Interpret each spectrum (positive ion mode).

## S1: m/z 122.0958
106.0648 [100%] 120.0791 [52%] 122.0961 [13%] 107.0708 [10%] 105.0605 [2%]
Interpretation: C8H12N+; most likely C8H11N as [M+H]+. No structure assigned. Class: Pyridines and derivatives. (p = 0.98). tR 13.2 min.
Peaks: 106.0648 C7H8N+ loss of CH4; 122.0961 precursor
Possible structures for C8H11N [M+H]+ (probability): 2,4,6-Trimethylpyridine, Cc1cc(C)nc(C)c1 12%; 2,4,5-trimethylpyridine, Cc1cc(C)c(C)cn1 3%; 2,3,6-trimethylpyridine, Cc1ccc(C)c(C)n1 3%; 2,3,4-trimethylpyridine, Cc1ccnc(C)c1C 3%; 2,3,5-Trimethylpyridine, Cc1cnc(C)c(C)c1 3%; none of these 76%

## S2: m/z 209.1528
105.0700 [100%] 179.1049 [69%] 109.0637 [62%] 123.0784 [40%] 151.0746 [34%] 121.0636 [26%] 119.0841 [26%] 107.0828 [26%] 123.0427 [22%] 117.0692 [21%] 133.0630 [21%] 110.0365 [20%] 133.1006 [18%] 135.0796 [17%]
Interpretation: C13H21O2+; most likely C13H20O2 as [M+H]+. No structure assigned. (p = 0.95). tR 13.3 min.
Peaks: 105.0700 C8H9+; 109.0637 C7H9O+; 119.0841 C9H11+ loss of C4H10O2; 121.0636 C8H9O+ loss of C5H12O; 123.0427 C7H7O2+ loss of C6H14; 133.1006 C10H13+ loss of C3H8O2; 135.0796 C9H11O+ loss of C4H10O; 151.0746 C9H11O2+ loss of C4H10; 179.1049 C11H15O2+ loss of C2H6

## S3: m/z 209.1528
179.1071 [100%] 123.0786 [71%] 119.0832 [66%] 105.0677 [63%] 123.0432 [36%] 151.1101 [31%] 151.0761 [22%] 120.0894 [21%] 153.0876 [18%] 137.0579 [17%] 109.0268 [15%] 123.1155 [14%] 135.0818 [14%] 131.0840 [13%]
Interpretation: Composition C13H21O2+; not identified further. (p = 0.93). tR 13.5 min.
Peaks: 109.0268 C6H5O2+; 123.0432 C7H7O2+ loss of C6H14; 123.0786 C8H11O+ loss of C5H10O; 123.1155 C9H15+ loss of C4H6O2; 131.0840 C10H11+ loss of C3H10O2; 137.0579 C8H9O2+ loss of C5H12; 151.0761 C9H11O2+ loss of C4H10; 151.1101 C10H15O+ loss of C3H6O; 179.1071 C11H15O2+ loss of C2H6
Possible structures for C13H20O2 [M+H]+ (probability): (2-(1-Propoxyethoxy)ethyl)benzene, CCCOC(C)OCCc1ccccc1 20%; 2,4,4-Trimethyl-3-(3-oxobutyl)cyclohex-2-enone, CC(=O)CCC1=C(C)C(=O)CCC1(C)C 5%; none of these 75%

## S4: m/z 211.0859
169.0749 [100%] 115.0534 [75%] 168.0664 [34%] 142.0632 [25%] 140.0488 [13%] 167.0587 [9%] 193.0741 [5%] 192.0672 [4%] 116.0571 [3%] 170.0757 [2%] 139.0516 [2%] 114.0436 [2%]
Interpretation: C13H11N2O+; most likely C13H10N2O as [M+H]+. No structure assigned. (p = 0.88). tR 13.7 min.
Peaks: 115.0534 C9H7+ loss of C4H4N2O; 140.0488 C10H6N+ loss of C3H5NO; 142.0632 C10H8N+ loss of C3H3NO; 167.0587 C11H7N2+ loss of C2H4O; 169.0749 C11H9N2+ loss of C2H2O; 193.0741 C13H9N2+ loss of H2O

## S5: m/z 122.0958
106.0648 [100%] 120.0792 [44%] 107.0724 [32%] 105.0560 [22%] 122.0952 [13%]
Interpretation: C8H12N+; most likely C8H11N as [M+H]+. No structure assigned. Class: Pyridines and derivatives. (p = 0.97). tR 14.0 min.
Peaks: 106.0648 C7H8N+ loss of CH4; 122.0952 precursor
Possible structures for C8H11N [M+H]+ (probability): 2,4,6-Trimethylpyridine, Cc1cc(C)nc(C)c1 12%; 2,4,5-trimethylpyridine, Cc1cc(C)c(C)cn1 3%; 2,3,6-trimethylpyridine, Cc1ccc(C)c(C)n1 3%; 2,3,4-trimethylpyridine, Cc1ccnc(C)c1C 3%; 2,3,5-Trimethylpyridine, Cc1cnc(C)c(C)c1 3%; none of these 76%

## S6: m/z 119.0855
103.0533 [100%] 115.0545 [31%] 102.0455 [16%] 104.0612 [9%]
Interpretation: Composition C9H11+; not identified further. (p = 0.99). tR 14.2 min.
Peaks: 103.0533 C8H7+ loss of CH4

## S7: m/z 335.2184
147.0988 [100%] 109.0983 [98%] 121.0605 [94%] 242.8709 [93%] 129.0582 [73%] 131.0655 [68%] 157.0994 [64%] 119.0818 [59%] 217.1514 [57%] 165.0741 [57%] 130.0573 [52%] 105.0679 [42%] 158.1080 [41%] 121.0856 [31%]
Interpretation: No confident match or formula. tR 14.7 min.

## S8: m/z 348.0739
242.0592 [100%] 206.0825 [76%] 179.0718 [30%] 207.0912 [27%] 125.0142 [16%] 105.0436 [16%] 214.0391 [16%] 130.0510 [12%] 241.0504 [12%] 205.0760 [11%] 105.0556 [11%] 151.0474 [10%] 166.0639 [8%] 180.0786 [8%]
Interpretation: C16H15ClN3O4+; most likely C16H14ClN3O4 as [M+H]+. No structure assigned. Class: Benzene and substituted derivatives. (p = 0.98). tR 14.8 min.
Peaks: 105.0436 C6H5N2+; 105.0556 C4H9O3+; 125.0142 C7H6Cl+; 166.0639 C12H8N+; 207.0912 C14H11N2+

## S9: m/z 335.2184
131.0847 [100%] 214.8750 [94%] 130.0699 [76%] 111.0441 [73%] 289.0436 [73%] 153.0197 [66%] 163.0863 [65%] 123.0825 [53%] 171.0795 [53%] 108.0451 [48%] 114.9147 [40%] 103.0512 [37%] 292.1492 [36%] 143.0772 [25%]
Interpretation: No confident match or formula. tR 14.8 min.

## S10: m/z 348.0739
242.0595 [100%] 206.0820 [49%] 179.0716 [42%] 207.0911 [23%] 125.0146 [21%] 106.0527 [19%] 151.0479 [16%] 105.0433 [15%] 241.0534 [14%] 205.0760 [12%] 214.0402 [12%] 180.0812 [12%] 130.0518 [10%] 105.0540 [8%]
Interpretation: C16H15ClN3O4+; most likely C16H14ClN3O4 as [M+H]+. No structure assigned. Class: Benzene and substituted derivatives. (p = 0.97). tR 14.9 min.
Peaks: 105.0433 C6H5N2+; 105.0540 C4H9O3+; 125.0146 C7H6Cl+; 180.0812 C13H10N+; 206.0820 C11H12NO3+; 207.0911 C14H11N2+; 241.0534 C14H10ClN2+

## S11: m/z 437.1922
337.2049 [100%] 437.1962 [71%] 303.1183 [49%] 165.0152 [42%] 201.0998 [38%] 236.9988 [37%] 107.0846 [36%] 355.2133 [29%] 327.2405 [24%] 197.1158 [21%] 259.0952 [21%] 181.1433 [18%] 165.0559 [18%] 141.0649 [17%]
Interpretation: No confident match or formula. tR 15.3 min.

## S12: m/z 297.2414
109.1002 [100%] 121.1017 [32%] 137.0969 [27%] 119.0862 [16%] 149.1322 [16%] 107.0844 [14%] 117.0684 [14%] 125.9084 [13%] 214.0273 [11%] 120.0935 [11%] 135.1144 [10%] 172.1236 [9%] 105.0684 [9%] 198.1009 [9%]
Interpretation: Composition C18H33O3+; not identified further. (p = 0.90). tR 16.3 min.
Peaks: 105.0684 C8H9+; 107.0844 C8H11+; 109.1002 C8H13+; 117.0684 C9H9+; 119.0862 C9H11+; 121.1017 C9H13+; 137.0969 C9H13O+; 149.1322 C11H17+

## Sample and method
Species named by the depositors: Environmental
MS platform: Agilent 6545 LC/Q-TOF
Treatment: Clonazepam
Medium: GAM medium
Project: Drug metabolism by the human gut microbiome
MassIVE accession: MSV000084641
